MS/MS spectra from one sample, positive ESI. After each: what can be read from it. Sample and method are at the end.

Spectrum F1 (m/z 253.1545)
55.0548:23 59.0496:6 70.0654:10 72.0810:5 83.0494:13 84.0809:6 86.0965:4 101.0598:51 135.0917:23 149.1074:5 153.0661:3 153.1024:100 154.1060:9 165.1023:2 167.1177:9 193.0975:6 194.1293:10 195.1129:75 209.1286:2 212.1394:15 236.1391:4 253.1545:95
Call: The ion is C13H21N2O3+. RT 41 s.
Fragment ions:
  253.1545 C13H21N2O3+ precursor
  195.1129 C10H15N2O2+ loss of C3H6O
  193.0975 C10H13N2O2+ loss of C3H8O
  167.1177 C9H15N2O+ loss of C4H6O2
  153.1024 C8H13N2O+
  149.1074 C9H13N2+
  135.0917 C8H11N2+
  101.0598 C5H9O2+
  86.0965 C5H12N+
  84.0809 C5H10N+
  83.0494 C5H7O+
  72.0810 C4H10N+
  70.0654 C4H8N+
  59.0496 C3H7O+
  55.0548 C4H7+

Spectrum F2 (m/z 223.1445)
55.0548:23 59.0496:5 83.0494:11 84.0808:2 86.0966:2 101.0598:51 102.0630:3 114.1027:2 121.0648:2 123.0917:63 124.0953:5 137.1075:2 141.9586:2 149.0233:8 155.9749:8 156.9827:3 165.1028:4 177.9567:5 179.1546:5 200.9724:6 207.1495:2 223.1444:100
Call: The ion is C12H19N2O2+. RT 46 s.
Fragment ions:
  223.1444 C12H19N2O2+ precursor
  179.1546 C11H19N2+ loss of CO2
  165.1028 C9H13N2O+ loss of C3H6O
  123.0917 C7H11N2+
  101.0598 C5H9O2+
  83.0494 C5H7O+
  59.0496 C3H7O+
  55.0548 C4H7+

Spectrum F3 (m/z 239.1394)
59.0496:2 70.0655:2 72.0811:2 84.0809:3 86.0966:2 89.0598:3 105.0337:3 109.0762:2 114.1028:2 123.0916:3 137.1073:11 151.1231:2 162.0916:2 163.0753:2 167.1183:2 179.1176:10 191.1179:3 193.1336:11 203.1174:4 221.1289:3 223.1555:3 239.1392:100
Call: Ion C12H19N2O3+, likely [M+H]+ of C12H18N2O3; structure open. RT 47 s.
Fragment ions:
  239.1392 C12H19N2O3+ precursor
  221.1289 C12H17N2O2+ loss of H2O
  203.1174 C12H15N2O+ loss of 2 H2O
  193.1336 C11H17N2O+ loss of CH2O2
  191.1179 C11H15N2O+ loss of CH4O2
  179.1176 C10H15N2O+ loss of C2H4O2
  167.1183 C9H15N2O+ loss of C3H4O2
  163.0753 C10H11O2+ loss of C2H8N2O
  162.0916 C10H12NO+ loss of C2H7NO2
  151.1231 C9H15N2+ loss of C3H4O3
  137.1073 C8H13N2+
  123.0916 C7H11N2+
  109.0762 C6H9N2+
  105.0337 C7H5O+
  86.0966 C5H12N+
  84.0809 C5H10N+
  72.0811 C4H10N+
  70.0655 C4H8N+
  59.0496 C3H7O+

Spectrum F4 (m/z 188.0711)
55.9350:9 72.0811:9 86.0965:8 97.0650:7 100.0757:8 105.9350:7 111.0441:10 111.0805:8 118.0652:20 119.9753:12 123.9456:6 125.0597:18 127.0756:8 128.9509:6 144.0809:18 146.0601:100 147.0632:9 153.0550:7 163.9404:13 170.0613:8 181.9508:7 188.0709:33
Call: The ion is C11H10NO2+. Possibly formed in the source. RT 57 s.
Fragment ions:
  188.0709 C11H10NO2+ precursor
  146.0601 C9H8NO+ loss of C2H2O
  144.0809 C10H10N+ loss of CO2
  118.0652 C8H8N+ loss of C3H2O2
  111.0441 C6H7O2+ loss of C5H3N

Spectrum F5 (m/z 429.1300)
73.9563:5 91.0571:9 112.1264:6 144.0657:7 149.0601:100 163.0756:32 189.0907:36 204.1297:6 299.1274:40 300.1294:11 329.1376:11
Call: No annotation. RT 63 s.

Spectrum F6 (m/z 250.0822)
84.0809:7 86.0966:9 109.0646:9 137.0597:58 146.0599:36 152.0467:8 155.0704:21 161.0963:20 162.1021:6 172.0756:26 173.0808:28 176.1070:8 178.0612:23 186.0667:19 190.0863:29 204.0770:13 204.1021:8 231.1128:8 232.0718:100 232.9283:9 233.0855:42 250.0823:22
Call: The ion is C11H12N3O4+. RT 78 s.
Fragment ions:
  250.0823 C11H12N3O4+ precursor
  232.0718 C11H10N3O3+ loss of H2O
  204.0770 C10H10N3O2+ loss of CH2O2
  186.0667 C10H8N3O+ loss of CH2O2 + H2O
  178.0612 C8H8N3O2+ loss of C3H4O2
  155.0704 C8H11O3+ loss of C3HN3O
  146.0599 C9H8NO+
  137.0597 C8H9O2+
  109.0646 C7H9O+

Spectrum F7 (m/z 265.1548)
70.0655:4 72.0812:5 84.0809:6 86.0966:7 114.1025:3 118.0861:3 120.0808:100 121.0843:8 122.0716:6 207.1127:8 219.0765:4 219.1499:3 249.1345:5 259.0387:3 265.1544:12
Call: C14H20N2O3, [M+H]+: Phenylalanylvaline or an isomer (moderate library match). CC(C)C(NC(=O)C(N)Cc1ccccc1)C(=O)O. (Organic acids and derivatives / Carboxylic acids and derivatives). RT 93 s.
Fragment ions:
  265.1544 C14H21N2O3+ precursor
  219.1499 C13H19N2O+ loss of CH2O2
  120.0808 C8H10N+
  118.0861 C5H12NO2+
  86.0966 C5H12N+
  84.0809 C5H10N+
  72.0812 C4H10N+
  70.0655 C4H8N+

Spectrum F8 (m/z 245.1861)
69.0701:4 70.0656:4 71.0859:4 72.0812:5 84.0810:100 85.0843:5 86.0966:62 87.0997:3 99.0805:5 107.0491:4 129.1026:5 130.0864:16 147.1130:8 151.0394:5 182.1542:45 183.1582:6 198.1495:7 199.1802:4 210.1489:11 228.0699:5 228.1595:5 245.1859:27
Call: Ion C12H25N2O3+, likely [M+H]+ of C12H24N2O3; structure open. Class: Carboxylic acids and derivatives. RT 112 s.
Ranked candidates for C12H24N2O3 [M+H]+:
  2-amino-6-(hexanoylamino)hexanoic acid, CCCCCC(=O)NCCCCC(N)C(=O)O (19%)
  6-amino-2-(hexanoylamino)hexanoic acid, CCCCCC(=O)NC(CCCCN)C(=O)O (14%)
  something else (67%)
Fragment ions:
  245.1859 C12H25N2O3+ precursor
  228.1595 C12H22NO3+ loss of NH3
  210.1489 C12H20NO2+ loss of H2O + NH3
  199.1802 C11H23N2O+ loss of CH2O2
  198.1495 C11H20NO2+ loss of CH5NO
  182.1542 C11H20NO+ loss of CH5NO2
  147.1130 C6H15N2O2+ loss of C6H10O
  130.0864 C6H12NO2+
  129.1026 C6H13N2O+
  99.0805 C6H11O+
  86.0966 C5H12N+
  84.0810 C5H10N+
  72.0812 C4H10N+
  71.0859 C5H11+
  70.0656 C4H8N+

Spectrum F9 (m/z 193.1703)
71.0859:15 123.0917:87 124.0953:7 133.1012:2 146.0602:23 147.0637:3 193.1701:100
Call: The ion is C12H21N2+. RT 118 s.
Fragment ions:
  193.1701 C12H21N2+ precursor
  123.0917 C7H11N2+ loss of C5H10
  71.0859 C5H11+

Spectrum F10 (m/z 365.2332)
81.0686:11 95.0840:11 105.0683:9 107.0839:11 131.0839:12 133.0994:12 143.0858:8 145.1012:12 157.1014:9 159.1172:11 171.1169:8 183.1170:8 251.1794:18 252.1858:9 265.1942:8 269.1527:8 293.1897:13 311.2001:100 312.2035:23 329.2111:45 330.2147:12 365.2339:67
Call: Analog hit: 3alpha,6beta,7beta,12alpha-Tetrahydroxy-5beta-cholan-24-oic Acid | CC(CCC(=O)O)C1CCC2C3C(O)C(O)C4CC(O)CCC4(C)C3CC(O)C12C | [M+H-H2O]+ | delta -42.0470 | -C3H6. Ion formula C21H33O5+. Treat the relationship as a lead only. RT 128 s.
Fragment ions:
  365.2339 C21H33O5+ precursor
  329.2111 C21H29O3+ loss of 2 H2O
  311.2001 C21H27O2+ loss of 3 H2O
  293.1897 C21H25O+ loss of H8O4
  269.1527 C18H21O2+ loss of C3H12O3
  265.1942 C20H25+
  183.1170 C14H15+
  171.1169 C13H15+
  159.1172 C12H15+
  157.1014 C12H13+
  145.1012 C11H13+
  143.0858 C11H11+

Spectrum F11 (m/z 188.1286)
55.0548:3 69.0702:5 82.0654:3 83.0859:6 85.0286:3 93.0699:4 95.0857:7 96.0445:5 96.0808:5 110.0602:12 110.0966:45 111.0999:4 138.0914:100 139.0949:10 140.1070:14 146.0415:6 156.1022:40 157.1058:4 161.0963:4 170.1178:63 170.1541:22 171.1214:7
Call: Ion C9H18NO3+, likely [M+H]+ of C9H17NO3; structure open. RT 131 s.
Fragment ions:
  170.1178 C9H16NO2+ loss of H2O
  156.1022 C8H14NO2+ loss of CH4O
  140.1070 C8H14NO+ loss of CH4O2
  138.0914 C8H12NO+ loss of CH6O2
  110.0966 C7H12N+ loss of C2H6O3
  110.0602 C6H8NO+ loss of C3H10O2
  96.0808 C6H10N+ loss of C3H8O3
  96.0445 C5H6NO+ loss of C4H12O2
  95.0857 C7H11+ loss of C2H7NO3
  83.0859 C6H11+
  69.0702 C5H9+

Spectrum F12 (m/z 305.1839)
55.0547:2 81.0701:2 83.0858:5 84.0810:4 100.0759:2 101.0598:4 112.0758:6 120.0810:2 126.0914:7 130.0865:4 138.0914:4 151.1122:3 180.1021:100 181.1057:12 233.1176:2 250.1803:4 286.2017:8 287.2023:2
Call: No annotation. RT 132 s.

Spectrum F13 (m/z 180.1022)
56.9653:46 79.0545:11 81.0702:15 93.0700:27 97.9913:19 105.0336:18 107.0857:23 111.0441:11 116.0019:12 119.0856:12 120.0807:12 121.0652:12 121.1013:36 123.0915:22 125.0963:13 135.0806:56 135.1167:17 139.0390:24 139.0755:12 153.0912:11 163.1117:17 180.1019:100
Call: The ion is C10H14NO2+. RT 135 s.
Fragment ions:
  180.1019 C10H14NO2+ precursor
  153.0912 C9H13O2+ loss of HCN
  139.0755 C8H11O2+ loss of C2H3N
  135.0806 C9H11O+ loss of CH3NO
  125.0963 C8H13O+ loss of C2HNO
  121.0652 C8H9O+ loss of C2H5NO
  120.0807 C8H10N+ loss of C2H4O2
  119.0856 C9H11+ loss of CH3NO2
  111.0441 C6H7O2+ loss of C4H7N
  107.0857 C8H11+ loss of C2H3NO2
  105.0336 C7H5O+ loss of C3H9NO
  93.0700 C7H9+ loss of C3H5NO2
  81.0702 C6H9+ loss of C4H5NO2
  79.0545 C6H7+

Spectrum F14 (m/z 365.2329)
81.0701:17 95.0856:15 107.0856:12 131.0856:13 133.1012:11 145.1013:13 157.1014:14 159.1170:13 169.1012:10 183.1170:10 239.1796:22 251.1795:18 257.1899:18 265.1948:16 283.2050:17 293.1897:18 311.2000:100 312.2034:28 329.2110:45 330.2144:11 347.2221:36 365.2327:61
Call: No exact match. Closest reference: a known compound, CC(CCC(=O)O)C1CCC2C3C(=O)C(O)C4CC(O)CCC4(C)C3CCC12C ([M+H]+ 407.2792), shifted by -42.0470 (-C3H6). Likely C21H32O5, observed as [M+H]+. The formula is firmer than the structure. RT 149 s.
Fragment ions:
  365.2327 C21H33O5+ precursor
  347.2221 C21H31O4+ loss of H2O
  329.2110 C21H29O3+ loss of 2 H2O
  311.2000 C21H27O2+ loss of 3 H2O
  293.1897 C21H25O+ loss of H8O4
  265.1948 C20H25+
  251.1795 C19H23+
  239.1796 C18H23+
  183.1170 C14H15+
  169.1012 C13H13+
  159.1170 C12H15+
  157.1014 C12H13+
  145.1013 C11H13+
  133.1012 C10H13+
  131.0856 C10H11+
  107.0856 C8H11+
  95.0856 C7H11+
  81.0701 C6H9+

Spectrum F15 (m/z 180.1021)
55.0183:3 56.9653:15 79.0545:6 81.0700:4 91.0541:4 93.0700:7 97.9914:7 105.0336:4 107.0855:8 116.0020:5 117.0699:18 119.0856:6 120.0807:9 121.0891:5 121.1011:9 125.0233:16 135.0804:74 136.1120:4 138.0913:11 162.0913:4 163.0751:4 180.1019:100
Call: The ion is C10H14NO2+. Possibly formed in the source. RT 152 s.
Fragment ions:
  180.1019 C10H14NO2+ precursor
  163.0751 C10H11O2+ loss of NH3
  162.0913 C10H12NO+ loss of H2O
  138.0913 C8H12NO+ loss of C2H2O
  136.1120 C9H14N+ loss of CO2
  135.0804 C9H11O+ loss of CH3NO
  120.0807 C8H10N+ loss of C2H4O2
  119.0856 C9H11+ loss of CH3NO2
  117.0699 C9H9+ loss of CH5NO2
  107.0855 C8H11+ loss of C2H3NO2
  105.0336 C7H5O+ loss of C3H9NO
  93.0700 C7H9+ loss of C3H5NO2
  91.0541 C7H7+ loss of C3H7NO2
  81.0700 C6H9+ loss of C4H5NO2
  79.0545 C6H7+
  55.0183 C3H3O+

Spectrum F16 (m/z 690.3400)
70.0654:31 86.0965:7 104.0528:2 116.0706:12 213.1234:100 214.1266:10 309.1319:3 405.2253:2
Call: The ion is C30H52N5O11S+. RT 154 s.
Fragment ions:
  213.1234 C10H17N2O3+
  116.0706 C5H10NO2+
  86.0965 C5H12N+
  70.0654 C4H8N+

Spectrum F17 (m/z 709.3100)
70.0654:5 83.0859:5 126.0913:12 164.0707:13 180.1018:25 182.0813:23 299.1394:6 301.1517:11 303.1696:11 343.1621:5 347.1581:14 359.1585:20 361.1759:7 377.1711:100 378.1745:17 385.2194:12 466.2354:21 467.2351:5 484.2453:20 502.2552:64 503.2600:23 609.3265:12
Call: Unknown. RT 158 s.

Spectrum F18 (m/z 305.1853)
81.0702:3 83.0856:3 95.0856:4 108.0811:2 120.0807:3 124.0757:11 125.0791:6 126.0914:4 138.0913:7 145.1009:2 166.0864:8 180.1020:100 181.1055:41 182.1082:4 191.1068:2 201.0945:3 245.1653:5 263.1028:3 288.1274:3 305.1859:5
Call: The ion is C17H25N2O3+. RT 159 s.
Fragment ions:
  305.1859 C17H25N2O3+ precursor
  245.1653 C15H21N2O+ loss of C2H4O2
  180.1020 C10H14NO2+
  166.0864 C9H12NO2+
  138.0913 C8H12NO+
  126.0914 C7H12NO+
  124.0757 C7H10NO+
  95.0856 C7H11+

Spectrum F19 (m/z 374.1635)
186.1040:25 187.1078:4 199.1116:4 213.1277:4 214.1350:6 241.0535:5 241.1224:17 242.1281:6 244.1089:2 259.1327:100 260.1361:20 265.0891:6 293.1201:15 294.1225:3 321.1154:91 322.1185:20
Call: Ion C17H28NO6S+, likely [M+NH4]+ of C17H24O6S; structure open. RT 165 s.
Fragment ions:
  321.1154 C17H21O4S+ loss of 2 H2O + NH3
  293.1201 C16H21O3S+ loss of CH7NO3
  265.0891 C14H17O3S+
  259.1327 C16H19O3+
  241.1224 C16H17O2+
  241.0535 C11H13O4S+
  199.1116 C14H15O+
  186.1040 C13H14O+•

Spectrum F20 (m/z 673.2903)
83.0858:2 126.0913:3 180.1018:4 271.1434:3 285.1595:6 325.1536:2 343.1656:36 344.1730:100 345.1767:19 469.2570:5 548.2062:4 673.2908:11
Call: No annotation. RT 171 s.

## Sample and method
Organism: Rattus norvegicus
Instrument: Q Exactive
Study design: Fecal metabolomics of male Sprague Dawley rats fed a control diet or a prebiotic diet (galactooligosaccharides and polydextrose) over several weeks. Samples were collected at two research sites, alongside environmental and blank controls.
Sample metadata: material: feces
Title: ONR RatStudy
Tags: Sleep Deprivation
